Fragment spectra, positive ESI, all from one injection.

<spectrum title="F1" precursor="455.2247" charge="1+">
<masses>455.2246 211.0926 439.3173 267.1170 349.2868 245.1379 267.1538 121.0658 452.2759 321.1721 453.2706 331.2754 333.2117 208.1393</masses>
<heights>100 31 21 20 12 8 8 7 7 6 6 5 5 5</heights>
<ion>"precursor" "" "" "C12H20NaO5+" "" "C12H21O5+" "" "" "" "" "" "" "" ""</ion>
</spectrum>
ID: Best ion formula, uncertain: C21H36NaO9+. tR 4.7 min.

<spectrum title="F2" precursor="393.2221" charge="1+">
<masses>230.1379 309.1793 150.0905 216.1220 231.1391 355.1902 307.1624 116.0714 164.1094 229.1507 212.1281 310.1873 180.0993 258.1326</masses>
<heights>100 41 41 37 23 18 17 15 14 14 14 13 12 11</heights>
<ion>"C11H20NO4+" "C16H25N2O4+ (CH8O4 lost)" "C9H12NO+" "C10H18NO4+" "" "" "C16H23N2O4+ (CH10O4 lost)" "C5H10NO2+" "" "C11H21N2O3+" "C11H18NO3+" "" "C10H14NO2+" "C12H20NO5+"</ion>
</spectrum>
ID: Likely formula C17H32N2O8 ([M+H]+, ion C17H33N2O8+). Class: Carboxylic acids and derivatives. (p = 0.94). tR 1.4 min.

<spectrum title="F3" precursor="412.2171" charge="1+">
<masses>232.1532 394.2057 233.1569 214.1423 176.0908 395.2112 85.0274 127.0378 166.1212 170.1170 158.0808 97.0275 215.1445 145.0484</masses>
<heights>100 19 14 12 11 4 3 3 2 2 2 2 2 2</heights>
<ion>"C11H22NO4+" "C17H32NO9+ (H2O lost)" "" "C11H20NO3+" "C7H14NO4+" "" "" "" "" "" "" "" "" ""</ion>
</spectrum>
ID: Likely formula C17H33NO10 ([M+H]+, ion C17H34NO10+). (p = 0.95). tR 0.5 min.

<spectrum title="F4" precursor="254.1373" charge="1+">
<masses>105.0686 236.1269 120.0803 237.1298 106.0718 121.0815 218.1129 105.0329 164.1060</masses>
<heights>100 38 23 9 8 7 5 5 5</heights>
<ion>"C8H9+" "C13H18NO3+ (H2O lost)" "C8H10N+" "" "" "" "" "C7H5O+" "C10H14NO+ (C3H6O3 lost)"</ion>
</spectrum>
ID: Likely formula C13H19NO4 ([M+H]+, ion C13H20NO4+). (p = 0.94). tR 0.9 min.

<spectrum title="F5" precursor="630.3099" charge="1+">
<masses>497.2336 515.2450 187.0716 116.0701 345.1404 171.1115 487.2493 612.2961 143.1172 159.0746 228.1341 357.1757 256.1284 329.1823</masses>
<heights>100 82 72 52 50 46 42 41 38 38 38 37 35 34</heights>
<ion>"" "" "" "C5H10NO2+" "" "C8H15N2O2+" "" "C26H42N7O10+ (H2O lost)" "C7H15N2O+" "C6H11N2O3+" "" "" "" ""</ion>
</spectrum>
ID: Likely formula C26H43N7O11 ([M+H]+, ion C26H44N7O11+). (p = 0.93). tR 2.6 min.

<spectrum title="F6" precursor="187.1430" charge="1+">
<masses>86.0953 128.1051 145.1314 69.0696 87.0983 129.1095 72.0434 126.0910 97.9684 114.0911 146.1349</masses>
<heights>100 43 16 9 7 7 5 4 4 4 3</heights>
<ion>"C5H12N+" "C7H14NO+ (C2H5NO lost)" "C7H17N2O+ (C2H2O lost)" "C5H9+" "" "" "C3H6NO+" "C7H12NO+ (C2H7NO lost)" "" "C6H12NO+ (C3H7NO lost)" ""</ion>
</spectrum>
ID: Likely formula C9H18N2O2 ([M+H]+, ion C9H19N2O2+). (p = 0.87). tR 0.8 min.
Candidates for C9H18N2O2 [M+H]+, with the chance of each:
N-(5-acetamidopentyl)acetamide, CC(=O)NCCCCCNC(C)=O, p=0.23
something else, p=0.77

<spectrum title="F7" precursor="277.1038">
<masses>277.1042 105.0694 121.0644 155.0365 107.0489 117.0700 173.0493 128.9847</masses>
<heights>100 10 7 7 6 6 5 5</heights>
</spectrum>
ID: Unknown. tR 3.9 min.

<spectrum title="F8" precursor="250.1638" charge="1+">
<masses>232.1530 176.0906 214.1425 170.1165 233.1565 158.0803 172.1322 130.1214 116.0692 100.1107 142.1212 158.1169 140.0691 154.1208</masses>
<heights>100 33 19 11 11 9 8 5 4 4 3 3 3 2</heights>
<ion>"C11H22NO4+ (H2O lost)" "C7H14NO4+ (C4H10O lost)" "C11H20NO3+ (2 H2O lost)" "" "" "" "C9H18NO2+ (C2H6O3 lost)" "C7H16NO+" "" "C6H14N+" "C8H16NO+" "" "" "C9H16NO+ (C2H8O4 lost)"</ion>
</spectrum>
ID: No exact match. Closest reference: *NC(C=O)C(O)C(O)C(O)CO with * = one 10:1 alkyl chain ([M+H]+ 318.2275), shifted by -68.0626 (-C5H8). That gives C11H23NO5 ([M+H]+). The link is tentative. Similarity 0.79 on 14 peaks. tR 0.5 min.

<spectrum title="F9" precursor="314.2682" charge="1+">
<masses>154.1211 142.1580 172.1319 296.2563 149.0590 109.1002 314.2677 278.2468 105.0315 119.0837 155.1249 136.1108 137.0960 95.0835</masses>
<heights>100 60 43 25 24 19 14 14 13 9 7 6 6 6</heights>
<ion>"C9H16NO+" "C9H20N+" "C9H18NO2+" "C18H34NO2+ (H2O lost)" "" "C8H13+" "precursor" "C18H32NO+ (2 H2O lost)" "C7H5O+" "C9H11+" "" "C9H14N+" "C9H13O+" "C7H11+"</ion>
</spectrum>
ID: Ion formula C18H36NO3+; adduct and structure open. (p = 0.99). tR 4.7 min.

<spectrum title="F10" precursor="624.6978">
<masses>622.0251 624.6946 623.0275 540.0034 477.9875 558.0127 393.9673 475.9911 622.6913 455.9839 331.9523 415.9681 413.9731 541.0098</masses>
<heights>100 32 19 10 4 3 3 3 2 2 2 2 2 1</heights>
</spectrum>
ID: No annotation. tR 6.6 min.

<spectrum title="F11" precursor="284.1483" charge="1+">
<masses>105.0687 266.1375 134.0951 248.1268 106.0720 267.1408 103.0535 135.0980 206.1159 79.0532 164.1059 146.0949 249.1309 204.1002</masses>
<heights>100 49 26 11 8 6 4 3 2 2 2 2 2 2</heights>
<ion>"C8H9+" "C14H20NO4+ (H2O lost)" "C9H12N+" "C14H18NO3+ (2 H2O lost)" "" "" "" "" "" "" "" "" "" ""</ion>
</spectrum>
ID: Likely formula C14H21NO5 ([M+H]+, ion C14H22NO5+). (p = 0.98). tR 0.7 min.
Candidates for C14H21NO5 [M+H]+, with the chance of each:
3,4,5,6-tetrahydroxy-2-(2-phenylethylamino)hexanal, O=CC(NCCc1ccccc1)C(O)C(O)C(O)CO, p=0.14
OCC1OC(O)(CNCCc2ccccc2)C(O)C1O (in silico), p=0.05
OC1COC(O)(CNCCc2ccccc2)C(O)C1O (in silico), p=0.05
OCC1(O)OC(CNCCc2ccccc2)C(O)C1O, p=0.03
something else, p=0.73

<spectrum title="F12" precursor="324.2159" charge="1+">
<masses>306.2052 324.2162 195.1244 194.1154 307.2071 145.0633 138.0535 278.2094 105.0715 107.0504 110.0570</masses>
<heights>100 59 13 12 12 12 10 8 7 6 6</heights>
<ion>"C18H28NO3+ (H2O lost)" "precursor" "" "C11H16NO2+" "" "C10H9O+" "C7H8NO2+" "C17H28NO2+ (CH2O2 lost)" "" "" ""</ion>
</spectrum>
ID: Likely formula C18H29NO4 ([M+H]+, ion C18H30NO4+). (p = 0.97). tR 4.2 min.

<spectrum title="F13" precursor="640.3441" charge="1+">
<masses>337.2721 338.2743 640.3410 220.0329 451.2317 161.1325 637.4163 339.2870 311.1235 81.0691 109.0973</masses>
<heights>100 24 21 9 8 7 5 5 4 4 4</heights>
<ion>"C21H37O3+" "" "precursor" "" "C17H40O11P+" "C12H17+" "" "C21H39O3+" "" "C6H9+" ""</ion>
</spectrum>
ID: Ion formula C29H55NO12P+; adduct and structure open. Class: Glycerophospholipids. (p = 1.00). tR 5.8 min.

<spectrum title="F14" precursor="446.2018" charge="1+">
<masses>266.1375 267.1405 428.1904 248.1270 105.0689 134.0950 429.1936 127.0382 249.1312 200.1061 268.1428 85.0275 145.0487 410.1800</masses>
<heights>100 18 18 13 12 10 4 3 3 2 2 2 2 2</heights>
<ion>"C14H20NO4+" "" "C20H30NO9+ (H2O lost)" "C14H18NO3+" "C8H9+" "C9H12N+" "" "" "" "" "" "" "" ""</ion>
</spectrum>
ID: Likely formula C20H31NO10 ([M+H]+, ion C20H32NO10+). (p = 0.98). tR 0.7 min.

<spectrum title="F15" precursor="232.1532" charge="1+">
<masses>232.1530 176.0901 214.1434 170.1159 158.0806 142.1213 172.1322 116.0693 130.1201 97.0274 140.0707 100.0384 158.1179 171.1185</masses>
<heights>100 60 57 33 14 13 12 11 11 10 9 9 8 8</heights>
<ion>"precursor" "C7H14NO4+ (C4H8 lost)" "C11H20NO3+ (H2O lost)" "C9H16NO2+ (C2H6O2 lost)" "C7H12NO3+ (C4H10O lost)" "C8H16NO+ (C3H6O3 lost)" "C9H18NO2+ (C2H4O2 lost)" "C5H10NO2+" "C7H16NO+" "C5H5O2+" "" "C4H6NO2+" "C8H16NO2+ (C3H6O2 lost)" ""</ion>
</spectrum>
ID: Ion formula C11H22NO4+; adduct and structure open. (p = 0.99). tR 0.5 min.

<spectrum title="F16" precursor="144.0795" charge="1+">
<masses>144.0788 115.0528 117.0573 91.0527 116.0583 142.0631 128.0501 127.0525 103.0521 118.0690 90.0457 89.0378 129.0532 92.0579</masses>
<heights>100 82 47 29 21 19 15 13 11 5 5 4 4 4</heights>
<ion>"precursor" "C9H7+ (CH3N lost)" "" "C7H7+ (C3H3N lost)" "" "" "C9H6N+ (CH4 lost)" "C10H7+ (NH3 lost)" "C8H7+ (C2H3N lost)" "" "" "C7H5+ (C3H5N lost)" "" ""</ion>
</spectrum>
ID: Ion formula C10H10N+; adduct and structure open. (p = 1.00). tR 1.3 min.

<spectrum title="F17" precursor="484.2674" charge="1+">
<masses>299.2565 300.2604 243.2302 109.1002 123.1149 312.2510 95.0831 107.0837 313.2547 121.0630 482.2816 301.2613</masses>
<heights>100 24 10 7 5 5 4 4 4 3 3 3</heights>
<ion>"C18H35O3+" "" "C15H31O2+" "C8H13+" "C9H15+" "C18H34NO3+" "C7H11+" "" "" "" "" ""</ion>
</spectrum>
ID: Ion formula C21H43NO9P+; adduct and structure open. Class: Glycerophospholipids. (p = 0.99). tR 5.6 min.

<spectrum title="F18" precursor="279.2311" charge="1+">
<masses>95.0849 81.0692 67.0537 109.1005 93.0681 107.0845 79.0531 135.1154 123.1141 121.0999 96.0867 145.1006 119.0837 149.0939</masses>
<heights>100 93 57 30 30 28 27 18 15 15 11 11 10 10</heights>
<ion>"C7H11+" "C6H9+" "C5H7+" "C8H13+" "C7H9+" "C8H11+" "C6H7+" "C10H15+" "C9H15+" "C9H13+" "" "C11H13+" "C9H11+" "C10H13O+"</ion>
</spectrum>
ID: Ion formula C18H31O2+; adduct and structure open. Class: Fatty Acyls. (p = 1.00). tR 6.3 min.

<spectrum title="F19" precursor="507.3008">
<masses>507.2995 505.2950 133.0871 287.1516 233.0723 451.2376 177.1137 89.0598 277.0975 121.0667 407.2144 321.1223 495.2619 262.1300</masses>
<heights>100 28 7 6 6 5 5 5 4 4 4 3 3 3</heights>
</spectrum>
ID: Unassigned. tR 6.7 min.

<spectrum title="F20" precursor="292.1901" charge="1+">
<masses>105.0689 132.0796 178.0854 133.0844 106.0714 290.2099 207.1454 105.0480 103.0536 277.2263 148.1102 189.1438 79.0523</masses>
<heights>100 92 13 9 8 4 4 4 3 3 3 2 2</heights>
<ion>"C8H9+" "C9H10N+" "C10H12NO2+" "" "" "" "" "" "" "" "" "" ""</ion>
</spectrum>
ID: Likely formula C17H25NO3 ([M+H]+, ion C17H26NO3+). (p = 0.98). tR 4.1 min.
Candidates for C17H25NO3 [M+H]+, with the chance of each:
CCCCCC(=O)CC(NCCc1ccccc1)C(=O)O (in silico), p=0.21
something else, p=0.79

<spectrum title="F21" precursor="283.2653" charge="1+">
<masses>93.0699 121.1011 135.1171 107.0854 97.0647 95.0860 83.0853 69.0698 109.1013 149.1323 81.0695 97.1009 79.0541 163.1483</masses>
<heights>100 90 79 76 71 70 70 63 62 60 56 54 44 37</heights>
<ion>"C7H9+" "C9H13+" "C10H15+" "C8H11+" "C6H9O+" "C7H11+" "C6H11+" "C5H9+" "C8H13+" "C11H17+" "C6H9+" "C7H13+" "C6H7+" ""</ion>
</spectrum>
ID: Likely formula C18H34O2 ([M+H]+, ion C18H35O2+). (p = 0.86). tR 6.9 min.

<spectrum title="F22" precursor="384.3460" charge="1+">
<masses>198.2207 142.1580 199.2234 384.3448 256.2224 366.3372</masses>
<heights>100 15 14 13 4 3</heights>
<ion>"C13H28N+" "C9H20N+" "" "precursor" "" ""</ion>
</spectrum>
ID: Ion formula C23H46NO3+; adduct and structure open. (p = 0.99). tR 5.4 min.

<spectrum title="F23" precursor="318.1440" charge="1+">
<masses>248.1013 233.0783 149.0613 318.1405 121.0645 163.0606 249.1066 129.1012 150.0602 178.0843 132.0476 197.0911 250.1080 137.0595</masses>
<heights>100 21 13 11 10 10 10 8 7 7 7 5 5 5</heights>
<ion>"C12H14N3O3+ (C4H6O lost)" "C13H13O4+ (C3H7N3 lost)" "" "precursor" "C8H9O+" "" "" "C6H13N2O+" "" "C10H12NO2+" "" "C9H13N2O3+" "" "C8H9O2+"</ion>
</spectrum>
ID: Likely formula C16H19N3O4 ([M+H]+, ion C16H20N3O4+). (p = 0.94). tR 2.9 min.

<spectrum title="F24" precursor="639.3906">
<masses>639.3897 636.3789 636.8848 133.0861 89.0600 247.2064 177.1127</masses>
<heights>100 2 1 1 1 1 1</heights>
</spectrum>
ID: No confident match or formula. tR 6.7 min.

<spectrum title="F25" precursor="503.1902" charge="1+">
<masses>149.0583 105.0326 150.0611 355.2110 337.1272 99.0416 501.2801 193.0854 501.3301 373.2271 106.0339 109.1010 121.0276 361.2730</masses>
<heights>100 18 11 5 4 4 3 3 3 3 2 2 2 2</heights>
<ion>"C9H9O2+" "C7H5O+" "" "" "" "" "" "" "" "" "" "" "" ""</ion>
</spectrum>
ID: Likely formula C26H30O10 ([M+H]+, ion C26H31O10+). (p = 0.95). tR 6.0 min.
Candidates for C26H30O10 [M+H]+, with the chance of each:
O=C(CCC(=O)OCCOCCOC(=O)c1ccccc1)OCCOCCOC(=O)c1ccccc1 (in silico), p=0.22
something else, p=0.78

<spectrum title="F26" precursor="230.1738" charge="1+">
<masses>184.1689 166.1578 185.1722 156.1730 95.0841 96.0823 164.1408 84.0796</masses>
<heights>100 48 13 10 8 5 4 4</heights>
<ion>"C11H22NO+ (CH2O2 lost)" "C11H20N+ (CH2O2 + H2O lost)" "" "C10H22N+ (C2H2O3 lost)" "C7H11+" "" "C11H18N+ (CH6O3 lost)" ""</ion>
</spectrum>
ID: Likely formula C12H23NO3 ([M+H]+, ion C12H24NO3+). (p = 0.96). tR 3.1 min.

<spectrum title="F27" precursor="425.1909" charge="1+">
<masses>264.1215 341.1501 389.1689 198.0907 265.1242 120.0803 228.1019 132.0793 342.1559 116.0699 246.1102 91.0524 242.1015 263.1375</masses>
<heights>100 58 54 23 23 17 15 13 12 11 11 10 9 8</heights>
<ion>"C14H18NO4+" "C19H21N2O4+ (CH8O4 lost)" "C20H25N2O6+ (2 H2O lost)" "C13H12NO+" "" "C8H10N+" "C14H14NO2+" "C9H10N+" "" "C5H10NO2+" "C14H16NO3+" "C7H7+" "C11H16NO5+" "C14H19N2O3+"</ion>
</spectrum>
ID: Likely formula C20H28N2O8 ([M+H]+, ion C20H29N2O8+). Class: Carboxylic acids and derivatives. (p = 0.98). tR 2.8 min.
Candidates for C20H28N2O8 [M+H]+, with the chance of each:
O=C(CNC(Cc1ccccc1)C(=O)N1CCCC1C(=O)O)C(O)C(O)C(O)CO (in silico), p=0.19
O=C(O)C1CCCN1C(=O)C(Cc1ccccc1)NCC1(O)OC(CO)C(O)C1O (in silico), p=0.04
something else, p=0.77

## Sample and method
Species: Homo sapiens
Mass spectrometer: maXis
Clinical group: pregnant
Material: vaginal swab
Method: C18 RP-UHPLC, positive, Bruker maXis Impact
Treatment: after probiotic supplement
Study: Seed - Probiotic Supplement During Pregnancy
